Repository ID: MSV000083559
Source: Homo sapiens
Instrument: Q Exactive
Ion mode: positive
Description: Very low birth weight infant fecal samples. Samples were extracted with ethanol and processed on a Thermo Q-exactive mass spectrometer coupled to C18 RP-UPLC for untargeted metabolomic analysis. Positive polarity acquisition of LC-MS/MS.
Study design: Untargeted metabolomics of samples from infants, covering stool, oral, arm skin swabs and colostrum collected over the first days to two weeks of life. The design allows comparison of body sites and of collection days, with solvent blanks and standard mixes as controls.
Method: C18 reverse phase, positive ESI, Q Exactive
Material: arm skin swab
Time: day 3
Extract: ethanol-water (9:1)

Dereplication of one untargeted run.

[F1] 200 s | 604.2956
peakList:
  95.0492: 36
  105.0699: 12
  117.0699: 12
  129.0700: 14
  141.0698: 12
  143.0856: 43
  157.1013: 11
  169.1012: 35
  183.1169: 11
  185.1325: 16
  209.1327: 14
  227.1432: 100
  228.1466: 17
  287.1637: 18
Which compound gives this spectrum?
Ion C28H46NO13+, likely [M+NH4]+ of C28H42O13; structure open.
Assigned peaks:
287.1637 C18H23O3+
227.1432 C16H19O+
209.1327 C16H17+
185.1325 C14H17+
183.1169 C14H15+
169.1012 C13H13+
157.1013 C12H13+
143.0856 C11H11+
141.0698 C11H9+
129.0700 C10H9+
117.0699 C9H9+
105.0699 C8H9+
95.0492 C6H7O+

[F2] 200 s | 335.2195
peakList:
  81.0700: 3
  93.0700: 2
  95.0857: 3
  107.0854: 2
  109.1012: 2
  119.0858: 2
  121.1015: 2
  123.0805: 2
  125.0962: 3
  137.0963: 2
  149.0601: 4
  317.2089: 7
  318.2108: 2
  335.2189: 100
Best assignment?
Ion formula C18H32NaO4+; adduct and structure open. Another ion of the same compound would help confirm this.
Assigned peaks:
335.2189 precursor
317.2089 C18H30NaO3+ (H2O lost)
149.0601 C9H9O2+
137.0963 C9H13O+
125.0962 C8H13O+
123.0805 C8H11O+
121.1015 C9H13+
119.0858 C9H11+
109.1012 C8H13+
107.0854 C8H11+
95.0857 C7H11+
93.0700 C7H9+
81.0700 C6H9+

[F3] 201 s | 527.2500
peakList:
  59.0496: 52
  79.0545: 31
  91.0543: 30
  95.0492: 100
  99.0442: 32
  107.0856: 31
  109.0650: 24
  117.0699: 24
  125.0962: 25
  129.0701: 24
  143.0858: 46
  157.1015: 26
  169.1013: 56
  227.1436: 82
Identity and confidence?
Ion formula C26H39O11+; adduct and structure open.
Assigned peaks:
227.1436 C16H19O+
169.1013 C13H13+
157.1015 C12H13+
143.0858 C11H11+
129.0701 C10H9+
125.0962 C8H13O+
117.0699 C9H9+
109.0650 C7H9O+
107.0856 C8H11+
99.0442 C5H7O2+
95.0492 C6H7O+
91.0543 C7H7+
79.0545 C6H7+
59.0496 C3H7O+

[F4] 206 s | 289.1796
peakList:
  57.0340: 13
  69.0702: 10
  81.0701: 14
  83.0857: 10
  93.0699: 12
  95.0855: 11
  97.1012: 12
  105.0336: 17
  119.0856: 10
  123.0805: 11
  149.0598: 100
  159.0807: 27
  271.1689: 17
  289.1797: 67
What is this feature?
Ion formula C18H25O3+; adduct and structure open.
Assigned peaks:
289.1797 precursor
271.1689 C18H23O2+ (H2O lost)
159.0807 C11H11O+
149.0598 C9H9O2+
123.0805 C8H11O+
119.0856 C9H11+
105.0336 C7H5O+
97.1012 C7H13+
95.0855 C7H11+
93.0699 C7H9+
83.0857 C6H11+
81.0701 C6H9+
69.0702 C5H9+
57.0340 C3H5O+

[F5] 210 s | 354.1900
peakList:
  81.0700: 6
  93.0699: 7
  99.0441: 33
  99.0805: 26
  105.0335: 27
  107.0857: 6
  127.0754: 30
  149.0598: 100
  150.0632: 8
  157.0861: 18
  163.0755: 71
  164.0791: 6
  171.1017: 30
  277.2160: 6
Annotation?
Ion C18H28NO6+, likely [M+NH4]+ of C18H24O6; structure open.
Assigned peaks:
171.1017 C9H15O3+
163.0755 C10H11O2+
157.0861 C8H13O3+
149.0598 C9H9O2+
127.0754 C7H11O2+
107.0857 C8H11+
105.0335 C7H5O+
99.0805 C6H11O+
99.0441 C5H7O2+
93.0699 C7H9+
81.0700 C6H9+

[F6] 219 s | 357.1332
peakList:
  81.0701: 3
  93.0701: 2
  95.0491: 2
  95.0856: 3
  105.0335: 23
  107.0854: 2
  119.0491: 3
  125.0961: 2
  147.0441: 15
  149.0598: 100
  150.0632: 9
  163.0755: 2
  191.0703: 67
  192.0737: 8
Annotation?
Ion C20H21O6+, likely [M+H]+ of C20H20O6; structure open.
Assigned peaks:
191.0703 C11H11O3+
149.0598 C9H9O2+
147.0441 C9H7O2+
105.0335 C7H5O+

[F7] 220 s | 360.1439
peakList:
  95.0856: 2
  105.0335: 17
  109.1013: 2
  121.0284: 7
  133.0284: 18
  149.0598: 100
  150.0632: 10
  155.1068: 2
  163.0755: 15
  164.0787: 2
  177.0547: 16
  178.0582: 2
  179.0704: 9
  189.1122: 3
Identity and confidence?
Ion C19H22NO6+, likely [M+NH4]+ of C19H18O6; structure open.
Structure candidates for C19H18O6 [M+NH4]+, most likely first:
2-[2-(2-oxo-2-phenylacetyl)oxyethoxy]ethyl benzoate, O=C(OCCOCCOC(=O)c1ccccc1)C(=O)c1ccccc1, p=0.10
O=Cc1ccc(C(=O)OCCOCCOC(=O)c2ccccc2)cc1 (in silico), p=0.04
other, p=0.86
Assigned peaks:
179.0704 C10H11O3+
177.0547 C10H9O3+
163.0755 C10H11O2+
149.0598 C9H9O2+
133.0284 C8H5O2+
121.0284 C7H5O2+
105.0335 C7H5O+

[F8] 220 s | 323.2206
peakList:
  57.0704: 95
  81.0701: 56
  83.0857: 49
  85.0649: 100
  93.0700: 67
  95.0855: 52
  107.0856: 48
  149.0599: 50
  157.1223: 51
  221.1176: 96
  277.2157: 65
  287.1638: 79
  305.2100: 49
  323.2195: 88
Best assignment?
Tentative composition C19H31O4+.
Assigned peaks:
323.2195 precursor
305.2100 C19H29O3+ (H2O lost)
277.2157 C18H29O2+ (CH2O2 lost)
221.1176 C13H17O3+
157.1223 C9H17O2+
149.0599 C9H9O2+
107.0856 C8H11+
95.0855 C7H11+
93.0700 C7H9+
85.0649 C5H9O+
83.0857 C6H11+
81.0701 C6H9+
57.0704 C4H9+
